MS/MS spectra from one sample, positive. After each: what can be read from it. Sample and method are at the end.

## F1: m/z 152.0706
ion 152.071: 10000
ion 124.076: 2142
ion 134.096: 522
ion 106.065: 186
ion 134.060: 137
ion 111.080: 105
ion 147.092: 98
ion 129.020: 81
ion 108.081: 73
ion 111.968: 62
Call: Ion C8H10NO2+, likely [M+H]+ of C8H9NO2; structure open. Class: Pyridines and derivatives. (p = 0.93). tR 852 s.
Fragment ions: 152.071 precursor; 134.060 C8H8NO+ (H2O lost); 124.076 C7H10NO+ (CO lost); 106.065 C7H8N+ (CH2O2 lost)

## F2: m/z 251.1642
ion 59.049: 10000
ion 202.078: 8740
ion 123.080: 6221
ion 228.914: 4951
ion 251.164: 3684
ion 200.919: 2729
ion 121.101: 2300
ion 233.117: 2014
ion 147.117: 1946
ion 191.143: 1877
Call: Composition C15H23O3+; not identified further. (p = 0.98). tR 889 s.
Fragment ions: 251.164 precursor; 191.143 C13H19O+ (C2H4O2 lost); 147.117 C11H15+; 59.049 C3H7O+
Ranked candidates for C15H22O3 [M+H]+: 0.13 Trichodermol, CC1=CC2OC3CC(O)C(C)(C2(C)CC1)C31CO1; 0.04 deoxyverrucarol, CC1=CC2OC3CCC(C)(C2(CO)CC1)C31CO1; 0.83 none of these

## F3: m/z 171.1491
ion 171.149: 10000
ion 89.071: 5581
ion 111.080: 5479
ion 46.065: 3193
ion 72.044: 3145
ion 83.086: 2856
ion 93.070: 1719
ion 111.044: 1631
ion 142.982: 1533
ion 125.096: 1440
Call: Ion C9H19N2O+, likely [M+H]+ of C9H18N2O; structure open. (p = 0.98). tR 916 s.
Fragment ions: 171.149 precursor; 125.096 C8H13O+ (CH6N2 lost); 111.080 C7H11O+ (C2H8N2 lost); 93.070 C7H9+ (C2H10N2O lost); 89.071 C3H9N2O+ (C6H10 lost); 83.086 C6H11+ (C3H8N2O lost); 72.044 C3H6NO+ (C6H13N lost); 46.065 C2H8N+
Ranked candidates for C9H18N2O [M+H]+: 0.23 3-Cyclohexyl-1,1-dimethylurea, CN(C)C(=O)NC1CCCCC1; 0.77 none of these

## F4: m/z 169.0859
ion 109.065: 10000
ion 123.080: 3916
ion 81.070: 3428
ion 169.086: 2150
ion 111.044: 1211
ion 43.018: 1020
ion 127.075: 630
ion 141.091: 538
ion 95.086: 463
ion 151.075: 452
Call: Level 3: related to the [M+H-H2O]+ ion of Vanylglycol, COc1cc(C(O)CO)ccc1O, with +H2 (+2.0157 Da). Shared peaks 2, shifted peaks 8. That gives C9H13O3+. The formula is firmer than the structure. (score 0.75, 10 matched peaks). tR 947 s.
Fragment ions: 169.086 precursor; 151.075 C9H11O2+ (H2O lost); 127.075 C7H11O2+ (C2H2O lost); 111.044 C6H7O2+ (C3H6O lost); 109.065 C7H9O+ (C2H4O2 lost); 81.070 C6H9+ (C3H4O3 lost)

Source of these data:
MS platform: Orbitrap Exploris 120
Preparation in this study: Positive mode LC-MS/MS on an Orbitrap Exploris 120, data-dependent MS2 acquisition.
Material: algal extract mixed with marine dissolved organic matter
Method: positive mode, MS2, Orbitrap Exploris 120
Dataset: DOM Interlab LCMS Study - Lab 19
